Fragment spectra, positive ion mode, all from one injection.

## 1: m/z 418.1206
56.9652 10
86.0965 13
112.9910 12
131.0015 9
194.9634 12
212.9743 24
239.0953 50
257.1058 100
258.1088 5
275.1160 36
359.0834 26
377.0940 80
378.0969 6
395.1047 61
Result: Unknown. Retention time: 2.3 min.

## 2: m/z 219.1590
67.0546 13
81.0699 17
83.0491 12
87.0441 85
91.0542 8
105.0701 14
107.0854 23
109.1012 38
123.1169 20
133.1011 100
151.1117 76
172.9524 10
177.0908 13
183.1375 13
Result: Likely formula C11H22O4 ([M+H]+, ion C11H23O4+). Retention time: 2.4 min.
Annotated peaks: m/z 183.1375 C11H19O2+ (2 H2O lost) | m/z 151.1117 C10H15O+ (CH8O3 lost) | m/z 133.1011 C10H13+ (CH10O4 lost) | m/z 123.1169 C9H15+ (C2H8O4 lost) | m/z 109.1012 C8H13+ | m/z 107.0854 C8H11+ | m/z 105.0701 C8H9+ | m/z 91.0542 C7H7+ | m/z 87.0441 C4H7O2+ | m/z 83.0491 C5H7O+ | m/z 81.0699 C6H9+ | m/z 67.0546 C5H7+

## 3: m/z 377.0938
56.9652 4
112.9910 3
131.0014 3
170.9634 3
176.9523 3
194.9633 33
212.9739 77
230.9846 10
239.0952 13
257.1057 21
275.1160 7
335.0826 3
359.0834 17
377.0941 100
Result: Not annotated. Retention time: 2.4 min.

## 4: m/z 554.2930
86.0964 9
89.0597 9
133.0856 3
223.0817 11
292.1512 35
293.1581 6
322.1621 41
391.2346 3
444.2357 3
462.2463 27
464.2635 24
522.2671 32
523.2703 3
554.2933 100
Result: Likely formula C26H45NO10 ([M+Na]+, ion C26H45NNaO10+). Retention time: 2.5 min.
Annotated peaks: m/z 554.2933 C26H45NNaO10+ (precursor) | m/z 522.2671 C25H41NNaO9+ (CH4O lost) | m/z 391.2346 C19H35O8+ | m/z 322.1621 C15H25NNaO5+ | m/z 293.1581 C13H25O7+ | m/z 292.1512 C14H23NNaO4+ | m/z 223.0817 C8H15O7+ | m/z 133.0856 C6H13O3+ | m/z 89.0597 C4H9O2+ | m/z 86.0964 C5H12N+

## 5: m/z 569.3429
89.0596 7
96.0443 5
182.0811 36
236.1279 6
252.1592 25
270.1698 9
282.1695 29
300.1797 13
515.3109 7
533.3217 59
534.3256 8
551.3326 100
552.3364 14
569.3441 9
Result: Likely formula C29H48N2O9 ([M+H]+, ion C29H49N2O9+). Retention time: 2.5 min.
Annotated peaks: m/z 569.3441 C29H49N2O9+ (precursor) | m/z 551.3326 C29H47N2O8+ (H2O lost) | m/z 533.3217 C29H45N2O7+ (2 H2O lost) | m/z 515.3109 C29H43N2O6+ (3 H2O lost) | m/z 300.1797 C15H26NO5+ | m/z 282.1695 C15H24NO4+ | m/z 270.1698 C14H24NO4+ | m/z 252.1592 C14H22NO3+ | m/z 236.1279 C13H18NO3+ | m/z 182.0811 C9H12NO3+ | m/z 96.0443 C5H6NO+ | m/z 89.0596 C4H9O2+

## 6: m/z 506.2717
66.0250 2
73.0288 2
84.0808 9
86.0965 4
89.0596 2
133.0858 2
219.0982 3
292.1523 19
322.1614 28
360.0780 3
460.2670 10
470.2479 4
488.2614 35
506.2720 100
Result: Likely formula C25H41NO8 ([M+Na]+, ion C25H41NNaO8+). Retention time: 2.6 min.
Annotated peaks: m/z 506.2720 C25H41NNaO8+ (precursor) | m/z 488.2614 C25H39NNaO7+ (H2O lost) | m/z 460.2670 C24H39NNaO6+ (CH2O2 lost) | m/z 322.1614 C15H25NNaO5+ | m/z 292.1523 C14H23NNaO4+ | m/z 219.0982 C11H16NaO3+ | m/z 133.0858 C6H13O3+ | m/z 89.0596 C4H9O2+ | m/z 86.0965 C5H12N+ | m/z 84.0808 C5H10N+ | m/z 73.0288 C3H5O2+

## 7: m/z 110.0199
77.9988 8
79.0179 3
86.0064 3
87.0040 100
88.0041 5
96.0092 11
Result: Unknown. Retention time: 2.6 min.

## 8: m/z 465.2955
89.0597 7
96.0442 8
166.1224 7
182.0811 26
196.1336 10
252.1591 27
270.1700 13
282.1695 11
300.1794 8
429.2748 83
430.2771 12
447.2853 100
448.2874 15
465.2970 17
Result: Composition C25H41N2O6+; not identified further. Retention time: 2.7 min.
Annotated peaks: m/z 465.2970 C25H41N2O6+ (precursor) | m/z 447.2853 C25H39N2O5+ (H2O lost) | m/z 429.2748 C25H37N2O4+ (2 H2O lost) | m/z 300.1794 C15H26NO5+ | m/z 282.1695 C15H24NO4+ | m/z 270.1700 C14H24NO4+ | m/z 252.1591 C14H22NO3+ | m/z 196.1336 C11H18NO2+ | m/z 182.0811 C9H12NO3+ | m/z 166.1224 C10H16NO+ | m/z 96.0442 C5H6NO+

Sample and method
Source given for the study: environmental samples
Acquired on: Q Exactive
Preparation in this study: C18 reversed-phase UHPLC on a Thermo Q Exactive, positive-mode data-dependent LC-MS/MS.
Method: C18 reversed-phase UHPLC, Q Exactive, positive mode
Study: EMP 500 Metabolomics
Repository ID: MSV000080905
